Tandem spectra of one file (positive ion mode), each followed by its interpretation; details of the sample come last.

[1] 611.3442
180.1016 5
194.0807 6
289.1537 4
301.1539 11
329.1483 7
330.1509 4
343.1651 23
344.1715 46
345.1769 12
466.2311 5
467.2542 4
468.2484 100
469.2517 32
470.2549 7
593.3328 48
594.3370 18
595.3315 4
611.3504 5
Ion C33H47N4O7+, likely [M+H]+ of C33H46N4O7; structure open. Class: Tetrapyrroles and derivatives. RT = 158 s.
Candidates for C33H46N4O7 [M+H]+, with the chance of each: CCC1C(C=C2NC(Cc3[nH]c(CC4NC(=O)C(C(C)O)=C4C)c(C)c3CCC(=O)O)=C(CCC(=O)O)C2C)NC(=O)C1C 0.06; CC=C1C(O)NC(Cc2[nH]c(C=c3[nH]c(=C(O)C4NC(=O)C(C)C4CC)c(C)c3CCC(=O)O)c(CCC(=O)O)c2C)C1C 0.06; other 0.88
Annotated peaks: 611.3504 C33H47N4O7+ precursor; 593.3328 C33H45N4O6+ (H2O lost); 468.2484 C26H34N3O5+; 466.2311 C26H32N3O5+; 344.1715 C16H26NO7+; 343.1651 C19H23N2O4+; 329.1483 C18H21N2O4+; 301.1539 C17H21N2O3+; 289.1537 C16H21N2O3+; 194.0807 C10H12NO3+; 180.1016 C10H14NO2+

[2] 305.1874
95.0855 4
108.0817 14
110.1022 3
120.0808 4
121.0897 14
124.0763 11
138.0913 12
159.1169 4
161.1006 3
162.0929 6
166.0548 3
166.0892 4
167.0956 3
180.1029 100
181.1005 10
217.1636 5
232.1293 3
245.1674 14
Ion formula C17H25N2O3+; adduct and structure open. RT = 129 s.
Annotated peaks: 181.1005 C14H13+; 180.1029 C10H14NO2+; 138.0913 C8H12NO+; 124.0763 C7H10NO+; 121.0897 C8H11N+•; 120.0808 C8H10N+; 108.0817 C7H10N+

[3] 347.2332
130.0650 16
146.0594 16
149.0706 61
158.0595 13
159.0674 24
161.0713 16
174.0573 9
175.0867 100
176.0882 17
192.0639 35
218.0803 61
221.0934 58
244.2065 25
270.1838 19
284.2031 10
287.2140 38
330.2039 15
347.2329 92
Ion C20H31N2O3+, likely [M+H]+ of C20H30N2O3; structure open. RT = 286 s.
Annotated peaks: 347.2329 C20H31N2O3+ precursor; 270.1838 C18H24NO+ (C2H7NO2 lost); 244.2065 C17H26N+; 221.0934 C11H13N2O3+; 218.0803 C12H12NO3+; 175.0867 C10H11N2O+; 161.0713 C9H9N2O+; 159.0674 C10H9NO+•; 158.0595 C10H8NO+; 149.0706 C8H9N2O+; 146.0594 C9H8NO+; 130.0650 C9H8N+

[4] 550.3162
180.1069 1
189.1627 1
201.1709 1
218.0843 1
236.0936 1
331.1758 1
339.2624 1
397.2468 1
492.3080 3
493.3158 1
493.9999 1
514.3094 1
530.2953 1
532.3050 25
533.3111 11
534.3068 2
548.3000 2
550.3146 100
Ion C31H45NNaO6+, likely [M+Na]+ of C31H45NO6; structure open. Class: Steroids and steroid derivatives. RT = 385 s.
Candidates for C31H45NO6 [M+Na]+, with the chance of each: CC(CCC(=O)Nc1ccc(O)c(C(=O)O)c1)C1CCC2C3CCC4CC(O)CCC4(C)C3CC(O)C12C (in silico) 0.14; CC(CCC(=O)Nc1ccc(O)c(C(=O)O)c1)C1CCC2C3C(O)CC4CC(O)CCC4(C)C3CCC12C 0.10; other 0.76
Annotated peaks: 550.3146 C31H45NNaO6+ precursor; 532.3050 C31H43NNaO5+ (H2O lost)

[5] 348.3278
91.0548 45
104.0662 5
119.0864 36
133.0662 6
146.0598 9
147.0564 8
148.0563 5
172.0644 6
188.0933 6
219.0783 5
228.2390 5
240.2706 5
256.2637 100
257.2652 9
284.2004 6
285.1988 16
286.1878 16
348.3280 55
Ion formula C23H42NO+; adduct and structure open. Class: Benzene and substituted derivatives. RT = 294 s.
Annotated peaks: 348.3280 C23H42NO+ precursor; 256.2637 C16H34NO+ (C7H8 lost); 119.0864 C9H11+; 91.0548 C7H7+

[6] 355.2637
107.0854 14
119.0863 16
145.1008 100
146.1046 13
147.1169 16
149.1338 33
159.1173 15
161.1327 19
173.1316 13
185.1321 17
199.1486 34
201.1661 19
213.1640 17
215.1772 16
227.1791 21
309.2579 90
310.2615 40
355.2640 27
Ion formula C24H35O2+; adduct and structure open. Class: Steroids and steroid derivatives. Possibly formed in the source. RT = 327 s.
Annotated peaks: 355.2640 C24H35O2+ precursor; 309.2579 C23H33+ (CH2O2 lost); 227.1791 C17H23+; 213.1640 C16H21+; 199.1486 C15H19+; 185.1321 C14H17+; 173.1316 C13H17+; 161.1327 C12H17+; 159.1173 C12H15+; 147.1169 C11H15+; 145.1008 C11H13+; 119.0863 C9H11+; 107.0854 C8H11+

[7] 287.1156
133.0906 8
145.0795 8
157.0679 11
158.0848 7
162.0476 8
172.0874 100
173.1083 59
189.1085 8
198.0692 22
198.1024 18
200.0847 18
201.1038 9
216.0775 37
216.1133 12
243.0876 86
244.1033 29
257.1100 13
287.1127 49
Ion C14H15N4O3+, likely [M+H]+ of C14H14N4O3; structure open. Class: Pteridines and derivatives. RT = 53 s.
Candidates for C14H14N4O3 [M+H]+, with the chance of each: 10-(2-hydroxyethyl)-7,8-dimethylbenzo[g]pteridine-2,4-dione, Cc1cc2nc3c(=O)[nH]c(=O)nc-3n(CCO)c2cc1C 0.56; other 0.44
Annotated peaks: 287.1127 C14H15N4O3+ precursor; 243.0876 C12H11N4O2+ (C2H4O lost); 216.1133 C12H14N3O+ (C2HNO2 lost); 216.0775 C11H10N3O2+ (C3H5NO lost); 198.1024 C12H12N3+ (C2H3NO3 lost); 173.1083 C11H13N2+; 172.0874 C10H10N3+

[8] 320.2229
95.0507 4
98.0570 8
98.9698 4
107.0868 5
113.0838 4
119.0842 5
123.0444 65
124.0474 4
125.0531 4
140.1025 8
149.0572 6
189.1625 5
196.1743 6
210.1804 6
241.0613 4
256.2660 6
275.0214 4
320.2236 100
Ion formula C19H30NO3+; adduct and structure open. RT = 293 s.
Annotated peaks: 320.2236 C19H30NO3+ precursor; 123.0444 C7H7O2+

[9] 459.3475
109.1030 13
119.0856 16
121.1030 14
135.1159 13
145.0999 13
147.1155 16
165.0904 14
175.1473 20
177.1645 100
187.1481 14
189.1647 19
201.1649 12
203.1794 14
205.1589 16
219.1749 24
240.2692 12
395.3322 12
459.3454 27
Ion C29H47O4+, likely [M+H]+ of C29H46O4; structure open. Class: Prenol lipids. RT = 376 s.
Annotated peaks: 459.3454 C29H47O4+ precursor; 395.3322 C28H43O+ (CH2O2 + H2O lost); 219.1749 C15H23O+; 205.1589 C14H21O+; 203.1794 C15H23+; 201.1649 C15H21+; 189.1647 C14H21+; 187.1481 C14H19+; 177.1645 C13H21+; 175.1473 C13H19+; 165.0904 C10H13O2+; 135.1159 C10H15+; 119.0856 C9H11+

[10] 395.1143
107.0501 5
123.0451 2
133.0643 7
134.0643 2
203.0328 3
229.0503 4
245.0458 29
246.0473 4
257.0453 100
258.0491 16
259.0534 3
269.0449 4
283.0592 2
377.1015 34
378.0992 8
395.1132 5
Ion C22H19O7+, likely [M+H]+ of C22H18O7; structure open. RT = 162 s.
Annotated peaks: 395.1132 C22H19O7+ precursor; 377.1015 C22H17O6+ (H2O lost); 257.0453 C14H9O5+; 245.0458 C13H9O5+; 229.0503 C13H9O4+; 133.0643 C9H9O+; 107.0501 C7H7O+

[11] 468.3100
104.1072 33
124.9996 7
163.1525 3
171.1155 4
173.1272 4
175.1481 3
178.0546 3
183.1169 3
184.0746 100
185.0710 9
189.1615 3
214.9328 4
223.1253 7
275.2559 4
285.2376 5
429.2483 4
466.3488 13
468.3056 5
Fragments are those of a lysophosphatidylcholine. Mass fits LPC 14:0, C22H46NO7P, as [M+H]+. RT = 350 s.
Annotated peaks: 468.3056 C22H47NO7P+ precursor; 184.0746 C5H15NO4P+; 124.9996 C2H6O4P+; 104.1072 C5H14NO+

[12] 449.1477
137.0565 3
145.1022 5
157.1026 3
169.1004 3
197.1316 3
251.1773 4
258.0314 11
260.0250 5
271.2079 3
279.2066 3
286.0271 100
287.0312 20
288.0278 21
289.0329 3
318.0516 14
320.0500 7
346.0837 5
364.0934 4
Ion C22H26ClN2O6+, likely [M+H]+ of C22H25ClN2O6; structure open. RT = 260 s.
Candidates for C22H25ClN2O6 [M+H]+, with the chance of each: CCOC(=O)c1c(COCCNC(C)=O)nc(C)c(C(=O)OC)c1-c1ccccc1Cl (in silico) 0.22; other 0.78
Annotated peaks: 364.0934 C18H19ClNO5+ (C4H7NO lost); 346.0837 C18H17ClNO4+; 318.0516 C16H13ClNO4+; 288.0278 C11H11ClNO6+; 286.0271 C15H9ClNO3+; 258.0314 C14H9ClNO2+; 145.1022 C11H13+

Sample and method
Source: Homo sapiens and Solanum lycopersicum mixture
Acquired on: maXis
Study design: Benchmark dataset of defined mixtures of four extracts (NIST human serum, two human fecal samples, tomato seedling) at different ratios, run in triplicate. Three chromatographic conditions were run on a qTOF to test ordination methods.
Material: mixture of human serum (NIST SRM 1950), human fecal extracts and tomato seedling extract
Extract: 70/30 methanol/water, SPE Oasis HLB
Serum percent: 0
Data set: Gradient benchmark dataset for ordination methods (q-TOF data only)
